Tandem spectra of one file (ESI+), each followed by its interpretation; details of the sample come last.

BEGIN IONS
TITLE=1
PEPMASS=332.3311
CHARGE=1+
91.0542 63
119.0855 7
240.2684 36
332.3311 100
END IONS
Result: [M]+ of C23H42N: Benzyl-dimethyl-tetradecylammonium, CCCCCCCCCCCCCC[N+](C)(C)Cc1ccccc1, or an isomer much like it. Likely class: Benzene and substituted derivatives. tR 388 s.
Peak assignments: 91.0542 = C7H7+; 119.0855 = C9H11+; 240.2684 = C16H34N+ (loss of C7H8); 332.3311 = C23H42N+ (precursor)
Structure candidates for C23H42N [M]+, most likely first: Benzyl-dimethyl-tetradecylammonium, CCCCCCCCCCCCCC[N+](C)(C)Cc1ccccc1, p=98%; none of these, p=2%

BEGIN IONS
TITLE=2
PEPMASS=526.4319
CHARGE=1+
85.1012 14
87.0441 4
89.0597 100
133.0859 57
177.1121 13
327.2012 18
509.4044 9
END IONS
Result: Likely formula C27H56O8 ([M+NH4]+, ion C27H60NO8+). Likely class: Organooxygen compounds. tR 409 s.
Peak assignments: 85.1012 = C6H13+; 87.0441 = C4H7O2+; 327.2012 = C14H31O8+; 509.4044 = C27H57O8+ (loss of NH3)
Structure candidates for C27H56O8 [M+NH4]+, most likely first: CCCCCCCCCCCCCOCCOCCOCCOCCOCCOCCOCCO, p=19%; CCCCCCCCCCCC(C)OCCOCCOCCOCCOCCOCCOCCO (in silico), p=10%; none of these, p=71%

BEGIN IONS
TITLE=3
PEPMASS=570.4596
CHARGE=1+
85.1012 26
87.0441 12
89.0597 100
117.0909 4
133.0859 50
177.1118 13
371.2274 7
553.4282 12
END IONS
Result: Likely formula C29H60O9 ([M+NH4]+, ion C29H64NO9+). Likely class: Organooxygen compounds. tR 386 s.
Peak assignments: 85.1012 = C6H13+; 87.0441 = C4H7O2+; 89.0597 = C4H9O2+; 117.0909 = C6H13O2+; 133.0859 = C6H13O3+; 177.1118 = C8H17O4+; 371.2274 = C16H35O9+
Structure candidates for C29H60O9 [M+NH4]+, most likely first: CCCCCCCCCCCCCOCCOCCOCCOCCOCCOCCOCCOCCO, p=30%; CC(C)CCCCCCCCCCOCCOCCOCCOCCOCCOCCOCCOCCO, p=7%; none of these, p=63%

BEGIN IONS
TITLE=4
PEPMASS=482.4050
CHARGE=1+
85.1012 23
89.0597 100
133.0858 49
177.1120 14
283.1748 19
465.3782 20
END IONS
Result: Likely formula C25H52O7 ([M+NH4]+, ion C25H56NO7+). Likely class: Organooxygen compounds. tR 404 s.
Peak assignments: 85.1012 = C6H13+; 283.1748 = C12H27O7+; 465.3782 = C25H53O7+ (loss of NH3)
Structure candidates for C25H52O7 [M+NH4]+, most likely first: CCCCCCCCCCCCCOCCOCCOCCOCCOCCOCCO, p=30%; CC(C)CCCCCCCCCCOCCOCCOCCOCCOCCOCCO, p=9%; none of these, p=61%

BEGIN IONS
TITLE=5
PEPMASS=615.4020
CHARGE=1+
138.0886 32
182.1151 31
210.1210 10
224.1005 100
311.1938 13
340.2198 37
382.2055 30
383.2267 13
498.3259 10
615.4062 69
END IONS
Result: Unknown. tR 368 s.

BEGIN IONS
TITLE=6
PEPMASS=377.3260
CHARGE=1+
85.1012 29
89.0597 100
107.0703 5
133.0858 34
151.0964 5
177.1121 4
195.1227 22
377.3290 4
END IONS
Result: Composition C21H45O5+; not identified further. Likely class: Organooxygen compounds. tR 406 s.
Peak assignments: 85.1012 = C6H13+; 107.0703 = C4H11O3+; 151.0964 = C6H15O4+; 195.1227 = C8H19O5+; 377.3290 = C21H45O5+ (precursor)

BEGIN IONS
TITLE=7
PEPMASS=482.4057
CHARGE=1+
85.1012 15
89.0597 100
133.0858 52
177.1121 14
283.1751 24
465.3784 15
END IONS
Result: Likely formula C25H52O7 ([M+NH4]+, ion C25H56NO7+). Likely class: Organooxygen compounds. tR 409 s.
Peak assignments: 85.1012 = C6H13+; 283.1751 = C12H27O7+; 465.3784 = C25H53O7+ (loss of NH3)
Structure candidates for C25H52O7 [M+NH4]+, most likely first: CCCCCCCCCCCCCOCCOCCOCCOCCOCCOCCO, p=30%; CC(C)CCCCCCCCCCOCCOCCOCCOCCOCCOCCO, p=9%; none of these, p=61%

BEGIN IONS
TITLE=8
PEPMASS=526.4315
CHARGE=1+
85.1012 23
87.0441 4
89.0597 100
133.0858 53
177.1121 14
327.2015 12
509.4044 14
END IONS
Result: Likely formula C27H56O8 ([M+NH4]+, ion C27H60NO8+). Likely class: Organooxygen compounds. tR 403 s.
Peak assignments: 85.1012 = C6H13+; 87.0441 = C4H7O2+; 327.2015 = C14H31O8+; 509.4044 = C27H57O8+ (loss of NH3)
Structure candidates for C27H56O8 [M+NH4]+, most likely first: CCCCCCCCCCCCCOCCOCCOCCOCCOCCOCCOCCO, p=19%; CCCCCCCCCCCC(C)OCCOCCOCCOCCOCCOCCOCCO (in silico), p=10%; none of these, p=71%

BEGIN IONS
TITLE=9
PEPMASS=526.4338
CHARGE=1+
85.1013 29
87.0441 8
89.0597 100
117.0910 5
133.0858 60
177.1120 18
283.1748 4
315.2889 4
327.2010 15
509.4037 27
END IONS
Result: Likely formula C27H56O8 ([M+NH4]+, ion C27H60NO8+). Likely class: Organooxygen compounds. tR 389 s.
Peak assignments: 85.1013 = C6H13+; 87.0441 = C4H7O2+; 117.0910 = C6H13O2+; 283.1748 = C12H27O7+; 327.2010 = C14H31O8+; 509.4037 = C27H57O8+ (loss of NH3)
Structure candidates for C27H56O8 [M+NH4]+, most likely first: CCCCCCCCCCCCCOCCOCCOCCOCCOCCOCCOCCO, p=19%; CCCCCCCCCCCC(C)OCCOCCOCCOCCOCCOCCOCCO (in silico), p=10%; none of these, p=71%

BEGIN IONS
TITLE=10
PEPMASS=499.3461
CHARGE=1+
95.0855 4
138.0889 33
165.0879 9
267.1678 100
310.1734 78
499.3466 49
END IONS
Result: Not annotated. tR 405 s.

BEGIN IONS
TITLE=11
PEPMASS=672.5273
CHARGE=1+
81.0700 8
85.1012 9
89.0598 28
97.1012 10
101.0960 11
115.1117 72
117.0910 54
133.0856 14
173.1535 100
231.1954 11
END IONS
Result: Likely formula C34H70O11 ([M+NH4]+, ion C34H74NO11+). Likely class: Organooxygen compounds. tR 409 s.
Peak assignments: 81.0700 = C6H9+; 85.1012 = C6H13+; 89.0598 = C4H9O2+; 97.1012 = C7H13+; 101.0960 = C6H13O+; 115.1117 = C7H15O+; 117.0910 = C6H13O2+; 133.0856 = C6H13O3+; 173.1535 = C10H21O2+; 231.1954 = C13H27O3+
Structure candidates for C34H70O11 [M+NH4]+, most likely first: CCCCOC(C)COC(C)COC(C)COC(C)COC(C)COC(C)COC(C)COC(C)COC(C)COC(C)CO, p=15%; CCCCOCC(C)OCC(C)OCC(C)OCC(C)OCC(C)OCC(C)OCC(C)OCC(C)OCC(C)OCC(C)O (in silico), p=12%; none of these, p=73%

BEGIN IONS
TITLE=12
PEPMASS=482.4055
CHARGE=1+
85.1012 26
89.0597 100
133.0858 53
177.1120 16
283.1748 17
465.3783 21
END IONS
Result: Likely formula C25H52O7 ([M+NH4]+, ion C25H56NO7+). Likely class: Organooxygen compounds. tR 398 s.
Peak assignments: 85.1012 = C6H13+; 283.1748 = C12H27O7+; 465.3783 = C25H53O7+ (loss of NH3)
Structure candidates for C25H52O7 [M+NH4]+, most likely first: CCCCCCCCCCCCCOCCOCCOCCOCCOCCOCCO, p=30%; CC(C)CCCCCCCCCCOCCOCCOCCOCCOCCOCCO, p=9%; none of these, p=61%

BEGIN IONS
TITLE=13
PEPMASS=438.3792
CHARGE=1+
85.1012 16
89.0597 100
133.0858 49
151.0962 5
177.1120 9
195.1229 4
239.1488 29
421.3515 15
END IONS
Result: Likely formula C23H48O6 ([M+NH4]+, ion C23H52NO6+). Likely class: Organooxygen compounds. tR 410 s.
Peak assignments: 85.1012 = C6H13+; 151.0962 = C6H15O4+; 195.1229 = C8H19O5+; 239.1488 = C10H23O6+; 421.3515 = C23H49O6+ (loss of NH3)
Structure candidates for C23H48O6 [M+NH4]+, most likely first: 2-[2-[2-[2-(2-tridecoxyethoxy)ethoxy]ethoxy]ethoxy]ethanol, CCCCCCCCCCCCCOCCOCCOCCOCCOCCO, p=30%; none of these, p=70%

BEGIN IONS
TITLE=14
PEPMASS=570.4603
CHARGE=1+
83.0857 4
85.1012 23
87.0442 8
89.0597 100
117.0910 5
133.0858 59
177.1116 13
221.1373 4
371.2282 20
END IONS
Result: Likely formula C29H60O9 ([M+NH4]+, ion C29H64NO9+). Likely class: Organooxygen compounds. tR 410 s.
Peak assignments: 83.0857 = C6H11+; 85.1012 = C6H13+; 87.0442 = C4H7O2+; 89.0597 = C4H9O2+; 117.0910 = C6H13O2+; 133.0858 = C6H13O3+; 177.1116 = C8H17O4+; 221.1373 = C10H21O5+; 371.2282 = C16H35O9+
Structure candidates for C29H60O9 [M+NH4]+, most likely first: CCCCCCCCCCCC(C)OCCOCCOCCOCCOCCOCCOCCOCCO, p=26%; CCCCCCCCCCCCCOCCOCCOCCOCCOCCOCCOCCOCCO, p=14%; CCCCCCCCCCC(CC)OCCOCCOCCOCCOCCOCCOCCOCCO (in silico), p=4%; CCCCCCC(CCCCCC)OCCOCCOCCOCCOCCOCCOCCOCCO (in silico), p=3%; none of these, p=53%

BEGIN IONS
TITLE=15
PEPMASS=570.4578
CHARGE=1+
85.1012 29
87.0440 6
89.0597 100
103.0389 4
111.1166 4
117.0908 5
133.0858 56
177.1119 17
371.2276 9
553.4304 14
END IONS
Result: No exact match. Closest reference: Polidocanol, CCCCCCCCCCCCOCCOCCOCCOCCOCCOCCOCCOCCOCCO ([M+NH4]+ 600.4681), shifted by -30.0106 (-CH2O). 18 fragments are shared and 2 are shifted. Ion C29H64NO9+, neutral C29H60O9. The link is tentative. tR 392 s.
Peak assignments: 85.1012 = C6H13+; 87.0440 = C4H7O2+; 89.0597 = C4H9O2+; 111.1166 = C8H15+; 117.0908 = C6H13O2+; 133.0858 = C6H13O3+; 177.1119 = C8H17O4+; 371.2276 = C16H35O9+; 553.4304 = C29H61O9+ (loss of NH3)

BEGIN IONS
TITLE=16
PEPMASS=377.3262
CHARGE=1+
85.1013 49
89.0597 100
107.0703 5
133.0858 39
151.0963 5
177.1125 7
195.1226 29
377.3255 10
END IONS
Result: Composition C21H45O5+; not identified further. Likely class: Organooxygen compounds. tR 394 s.
Peak assignments: 85.1013 = C6H13+; 107.0703 = C4H11O3+; 151.0963 = C6H15O4+; 195.1226 = C8H19O5+; 377.3255 = C21H45O5+ (precursor)

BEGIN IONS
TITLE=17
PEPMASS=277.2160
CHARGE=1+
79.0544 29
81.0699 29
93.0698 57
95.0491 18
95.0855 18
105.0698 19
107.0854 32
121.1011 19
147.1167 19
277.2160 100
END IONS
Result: Composition C18H29O2+; not identified further. tR 371 s.
Peak assignments: 79.0544 = C6H7+; 81.0699 = C6H9+; 93.0698 = C7H9+; 95.0491 = C6H7O+; 95.0855 = C7H11+; 105.0698 = C8H9+; 107.0854 = C8H11+; 147.1167 = C11H15+; 277.2160 = C18H29O2+ (precursor)

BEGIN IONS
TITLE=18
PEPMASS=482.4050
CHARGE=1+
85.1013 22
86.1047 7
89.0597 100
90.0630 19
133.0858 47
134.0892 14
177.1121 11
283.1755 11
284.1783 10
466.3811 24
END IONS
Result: Likely formula C25H52O7 ([M+NH4]+, ion C25H56NO7+). Likely class: Organooxygen compounds. tR 404 s.
Peak assignments: 85.1013 = C6H13+; 283.1755 = C12H27O7+
Structure candidates for C25H52O7 [M+NH4]+, most likely first: CCCCCCCCCCCCCOCCOCCOCCOCCOCCOCCO, p=30%; CC(C)CCCCCCCCCCOCCOCCOCCOCCOCCOCCO, p=9%; none of these, p=61%

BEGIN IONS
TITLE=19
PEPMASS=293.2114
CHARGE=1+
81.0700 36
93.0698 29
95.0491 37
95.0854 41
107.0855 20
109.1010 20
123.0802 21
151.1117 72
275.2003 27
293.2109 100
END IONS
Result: Composition C18H29O3+; not identified further. tR 360 s.
Peak assignments: 81.0700 = C6H9+; 93.0698 = C7H9+; 95.0491 = C6H7O+; 95.0854 = C7H11+; 107.0855 = C8H11+; 109.1010 = C8H13+; 151.1117 = C10H15O+; 275.2003 = C18H27O2+ (loss of H2O); 293.2109 = C18H29O3+ (precursor)

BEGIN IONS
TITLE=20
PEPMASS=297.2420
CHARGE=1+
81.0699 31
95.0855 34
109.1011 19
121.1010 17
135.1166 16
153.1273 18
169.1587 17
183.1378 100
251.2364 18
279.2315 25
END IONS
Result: Composition C18H33O3+; not identified further. tR 383 s.
Peak assignments: 81.0699 = C6H9+; 95.0855 = C7H11+; 109.1011 = C8H13+; 135.1166 = C10H15+; 153.1273 = C10H17O+; 169.1587 = C11H21O+; 183.1378 = C11H19O2+; 251.2364 = C17H31O+ (loss of CH2O2); 279.2315 = C18H31O2+ (loss of H2O)

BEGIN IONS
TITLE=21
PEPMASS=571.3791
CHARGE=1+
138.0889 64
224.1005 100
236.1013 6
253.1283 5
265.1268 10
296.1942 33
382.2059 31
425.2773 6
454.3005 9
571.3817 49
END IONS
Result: Unassigned. tR 369 s.

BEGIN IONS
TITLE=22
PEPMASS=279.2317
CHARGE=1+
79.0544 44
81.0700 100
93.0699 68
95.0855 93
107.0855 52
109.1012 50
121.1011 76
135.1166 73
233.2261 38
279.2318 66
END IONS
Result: Composition C18H31O2+; not identified further. Likely class: Fatty Acyls. tR 388 s.
Peak assignments: 79.0544 = C6H7+; 81.0700 = C6H9+; 93.0699 = C7H9+; 95.0855 = C7H11+; 107.0855 = C8H11+; 109.1012 = C8H13+; 135.1166 = C10H15+; 233.2261 = C17H29+ (loss of CH2O2); 279.2318 = C18H31O2+ (precursor)

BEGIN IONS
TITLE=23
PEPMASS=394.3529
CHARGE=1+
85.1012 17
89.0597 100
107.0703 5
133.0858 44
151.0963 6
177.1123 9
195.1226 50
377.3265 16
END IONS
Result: Likely formula C21H44O5 ([M+NH4]+, ion C21H48NO5+). Likely class: Organooxygen compounds. tR 410 s.
Peak assignments: 85.1012 = C6H13+; 107.0703 = C4H11O3+; 151.0963 = C6H15O4+; 195.1226 = C8H19O5+; 377.3265 = C21H45O5+ (loss of NH3)
Structure candidates for C21H44O5 [M+NH4]+, most likely first: 2-[2-[2-(2-tridecoxyethoxy)ethoxy]ethoxy]ethanol, CCCCCCCCCCCCCOCCOCCOCCOCCO, p=13%; 2-[2-[2-(2-tridecan-7-yloxyethoxy)ethoxy]ethoxy]ethanol, CCCCCCC(CCCCCC)OCCOCCOCCOCCO, p=6%; CCCCCCCCCCCC(C)OCCOCCOCCOCCO (in silico), p=4%; none of these, p=77%

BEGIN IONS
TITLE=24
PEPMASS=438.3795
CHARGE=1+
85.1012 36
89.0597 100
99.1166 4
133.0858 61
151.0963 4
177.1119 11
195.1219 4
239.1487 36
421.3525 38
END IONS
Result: Likely formula C23H48O6 ([M+NH4]+, ion C23H52NO6+). Likely class: Organooxygen compounds. tR 392 s.
Peak assignments: 85.1012 = C6H13+; 99.1166 = C7H15+; 151.0963 = C6H15O4+; 195.1219 = C8H19O5+; 239.1487 = C10H23O6+; 421.3525 = C23H49O6+ (loss of NH3)
Structure candidates for C23H48O6 [M+NH4]+, most likely first: 2-[2-[2-[2-(2-tridecoxyethoxy)ethoxy]ethoxy]ethoxy]ethanol, CCCCCCCCCCCCCOCCOCCOCCOCCOCCO, p=30%; none of these, p=70%

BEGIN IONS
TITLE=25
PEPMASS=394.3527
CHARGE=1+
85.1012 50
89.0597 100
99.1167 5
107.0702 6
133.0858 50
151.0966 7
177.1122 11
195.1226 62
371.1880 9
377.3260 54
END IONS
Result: Likely formula C21H44O5 ([M+NH4]+, ion C21H48NO5+). Likely class: Organooxygen compounds. tR 394 s.
Peak assignments: 85.1012 = C6H13+; 99.1167 = C7H15+; 107.0702 = C4H11O3+; 151.0966 = C6H15O4+; 195.1226 = C8H19O5+; 377.3260 = C21H45O5+ (loss of NH3)
Structure candidates for C21H44O5 [M+NH4]+, most likely first: 2-[2-[2-(2-tridecoxyethoxy)ethoxy]ethoxy]ethanol, CCCCCCCCCCCCCOCCOCCOCCOCCO, p=39%; 2-[2-[2-[2-(11-methyldodecoxy)ethoxy]ethoxy]ethoxy]ethanol, CC(C)CCCCCCCCCCOCCOCCOCCOCCO, p=11%; CCCCCCCCCC(C)CCOCCOCCOCCOCCO (in silico), p=3%; none of these, p=47%

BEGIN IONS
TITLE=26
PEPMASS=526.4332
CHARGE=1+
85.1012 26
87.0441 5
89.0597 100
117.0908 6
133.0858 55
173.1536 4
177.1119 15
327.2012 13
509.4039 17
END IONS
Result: Likely formula C27H56O8 ([M+NH4]+, ion C27H60NO8+). Likely class: Organooxygen compounds. tR 397 s.
Peak assignments: 85.1012 = C6H13+; 87.0441 = C4H7O2+; 117.0908 = C6H13O2+; 173.1536 = C10H21O2+; 327.2012 = C14H31O8+; 509.4039 = C27H57O8+ (loss of NH3)
Structure candidates for C27H56O8 [M+NH4]+, most likely first: CCCCCCCCCCCCCOCCOCCOCCOCCOCCOCCOCCO, p=19%; CCCCCCCCCCCC(C)OCCOCCOCCOCCOCCOCCOCCO (in silico), p=10%; none of these, p=71%

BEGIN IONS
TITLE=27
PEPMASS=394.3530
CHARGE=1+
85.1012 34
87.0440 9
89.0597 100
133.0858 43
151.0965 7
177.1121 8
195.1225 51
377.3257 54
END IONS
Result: Likely formula C21H44O5 ([M+NH4]+, ion C21H48NO5+). Likely class: Organooxygen compounds. tR 399 s.
Peak assignments: 85.1012 = C6H13+; 87.0440 = C4H7O2+; 151.0965 = C6H15O4+; 195.1225 = C8H19O5+; 377.3257 = C21H45O5+ (loss of NH3)
Structure candidates for C21H44O5 [M+NH4]+, most likely first: 2-[2-[2-(2-tridecoxyethoxy)ethoxy]ethoxy]ethanol, CCCCCCCCCCCCCOCCOCCOCCOCCO, p=39%; 2-[2-[2-[2-(11-methyldodecoxy)ethoxy]ethoxy]ethoxy]ethanol, CC(C)CCCCCCCCCCOCCOCCOCCOCCO, p=11%; CCCCCCCCCC(C)CCOCCOCCOCCOCCO (in silico), p=3%; none of these, p=47%

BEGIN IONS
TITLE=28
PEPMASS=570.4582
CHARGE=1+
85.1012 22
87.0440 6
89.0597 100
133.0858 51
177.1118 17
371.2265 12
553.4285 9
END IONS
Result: Level 3: related to the [M+NH4]+ ion of Polidocanol, CCCCCCCCCCCCOCCOCCOCCOCCOCCOCCOCCOCCOCCO, with -CH2O (-30.0106 Da). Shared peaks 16, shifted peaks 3. So [M+NH4]+ of C29H60O9. The formula is firmer than the structure. tR 404 s.
Peak assignments: 85.1012 = C6H13+; 87.0440 = C4H7O2+; 89.0597 = C4H9O2+; 133.0858 = C6H13O3+; 177.1118 = C8H17O4+; 371.2265 = C16H35O9+

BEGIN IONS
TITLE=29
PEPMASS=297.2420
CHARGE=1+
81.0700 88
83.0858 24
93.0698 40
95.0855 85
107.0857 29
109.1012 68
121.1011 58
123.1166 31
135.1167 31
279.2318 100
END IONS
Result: Composition C18H33O3+; not identified further. tR 377 s.
Peak assignments: 81.0700 = C6H9+; 83.0858 = C6H11+; 93.0698 = C7H9+; 95.0855 = C7H11+; 107.0857 = C8H11+; 109.1012 = C8H13+; 123.1166 = C9H15+; 135.1167 = C10H15+; 279.2318 = C18H31O2+ (loss of H2O)

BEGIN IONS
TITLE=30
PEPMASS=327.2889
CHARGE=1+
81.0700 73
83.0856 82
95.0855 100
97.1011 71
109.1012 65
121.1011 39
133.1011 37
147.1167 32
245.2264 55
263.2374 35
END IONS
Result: Composition C20H39O3+; not identified further. Likely class: Fatty Acyls. tR 390 s.
Peak assignments: 81.0700 = C6H9+; 83.0856 = C6H11+; 95.0855 = C7H11+; 97.1011 = C7H13+; 109.1012 = C8H13+; 133.1011 = C10H13+; 147.1167 = C11H15+; 245.2264 = C18H29+ (loss of C2H10O3); 263.2374 = C18H31O+ (loss of C2H8O2)

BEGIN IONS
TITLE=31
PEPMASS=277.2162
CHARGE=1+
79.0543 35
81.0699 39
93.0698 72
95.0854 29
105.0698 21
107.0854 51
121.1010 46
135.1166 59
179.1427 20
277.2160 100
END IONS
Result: Composition C18H29O2+; not identified further. tR 363 s.
Peak assignments: 79.0543 = C6H7+; 81.0699 = C6H9+; 93.0698 = C7H9+; 95.0854 = C7H11+; 105.0698 = C8H9+; 107.0854 = C8H11+; 135.1166 = C10H15+; 179.1427 = C12H19O+ (loss of C6H10O); 277.2160 = C18H29O2+ (precursor)

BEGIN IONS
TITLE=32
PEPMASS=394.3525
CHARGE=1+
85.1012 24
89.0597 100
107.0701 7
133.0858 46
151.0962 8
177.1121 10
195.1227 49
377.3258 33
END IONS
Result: Likely formula C21H44O5 ([M+NH4]+, ion C21H48NO5+). Likely class: Organooxygen compounds. tR 405 s.
Peak assignments: 85.1012 = C6H13+; 107.0701 = C4H11O3+; 151.0962 = C6H15O4+; 195.1227 = C8H19O5+; 377.3258 = C21H45O5+ (loss of NH3)
Structure candidates for C21H44O5 [M+NH4]+, most likely first: 2-[2-[2-(2-tridecoxyethoxy)ethoxy]ethoxy]ethanol, CCCCCCCCCCCCCOCCOCCOCCOCCO, p=13%; 2-[2-[2-(2-tridecan-7-yloxyethoxy)ethoxy]ethoxy]ethanol, CCCCCCC(CCCCCC)OCCOCCOCCOCCO, p=6%; CCCCCCCCCCCC(C)OCCOCCOCCOCCO (in silico), p=4%; none of these, p=77%

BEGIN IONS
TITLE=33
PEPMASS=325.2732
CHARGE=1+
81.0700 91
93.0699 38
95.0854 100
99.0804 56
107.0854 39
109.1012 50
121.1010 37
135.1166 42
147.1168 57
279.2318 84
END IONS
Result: Composition C20H37O3+; not identified further. Likely class: Fatty Acyls. tR 373 s.
Peak assignments: 81.0700 = C6H9+; 93.0699 = C7H9+; 95.0854 = C7H11+; 99.0804 = C6H11O+; 107.0854 = C8H11+; 109.1012 = C8H13+; 135.1166 = C10H15+; 147.1168 = C11H15+; 279.2318 = C18H31O2+ (loss of C2H6O)

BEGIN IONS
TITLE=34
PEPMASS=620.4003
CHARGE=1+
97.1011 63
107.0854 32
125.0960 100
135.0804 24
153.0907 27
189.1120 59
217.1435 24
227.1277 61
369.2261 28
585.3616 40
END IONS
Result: Likely formula C31H54O11 ([M+NH4]+, ion C31H58NO11+). tR 370 s.
Peak assignments: 97.1011 = C7H13+; 107.0854 = C8H11+; 153.0907 = C9H13O2+; 189.1120 = C9H17O4+; 217.1435 = C11H21O4+; 227.1277 = C12H19O4+; 369.2261 = C20H33O6+; 585.3616 = C31H53O10+ (loss of H2O + NH3)

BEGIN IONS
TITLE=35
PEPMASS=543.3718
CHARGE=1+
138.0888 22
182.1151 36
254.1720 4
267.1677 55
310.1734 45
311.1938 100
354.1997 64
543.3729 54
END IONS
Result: No annotation. tR 402 s.

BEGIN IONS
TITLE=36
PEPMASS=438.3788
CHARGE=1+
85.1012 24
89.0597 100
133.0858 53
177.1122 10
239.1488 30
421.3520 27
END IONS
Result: Likely formula C23H48O6 ([M+NH4]+, ion C23H52NO6+). Likely class: Organooxygen compounds. tR 404 s.
Peak assignments: 85.1012 = C6H13+; 239.1488 = C10H23O6+; 421.3520 = C23H49O6+ (loss of NH3)
Structure candidates for C23H48O6 [M+NH4]+, most likely first: 2-[2-[2-[2-(2-tridecoxyethoxy)ethoxy]ethoxy]ethoxy]ethanol, CCCCCCCCCCCCCOCCOCCOCCOCCOCCO, p=30%; none of these, p=70%

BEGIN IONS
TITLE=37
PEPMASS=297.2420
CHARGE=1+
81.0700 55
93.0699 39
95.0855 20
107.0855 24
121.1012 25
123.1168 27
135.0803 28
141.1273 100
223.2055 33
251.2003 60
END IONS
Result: Composition C18H33O3+; not identified further. tR 364 s.
Peak assignments: 81.0700 = C6H9+; 93.0699 = C7H9+; 95.0855 = C7H11+; 107.0855 = C8H11+; 123.1168 = C9H15+; 141.1273 = C9H17O+; 223.2055 = C15H27O+ (loss of C3H6O2); 251.2003 = C16H27O2+ (loss of C2H6O)

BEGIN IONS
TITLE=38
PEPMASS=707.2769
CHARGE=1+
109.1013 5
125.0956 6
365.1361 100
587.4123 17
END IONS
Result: Not annotated. tR 369 s.

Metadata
Species named by the depositors: Homo sapiens
Acquired on: Q Exactive
Preparation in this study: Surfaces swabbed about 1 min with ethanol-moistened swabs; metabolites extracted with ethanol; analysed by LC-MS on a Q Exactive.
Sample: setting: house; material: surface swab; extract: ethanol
Data set: Homechem LCMS data
Keywords: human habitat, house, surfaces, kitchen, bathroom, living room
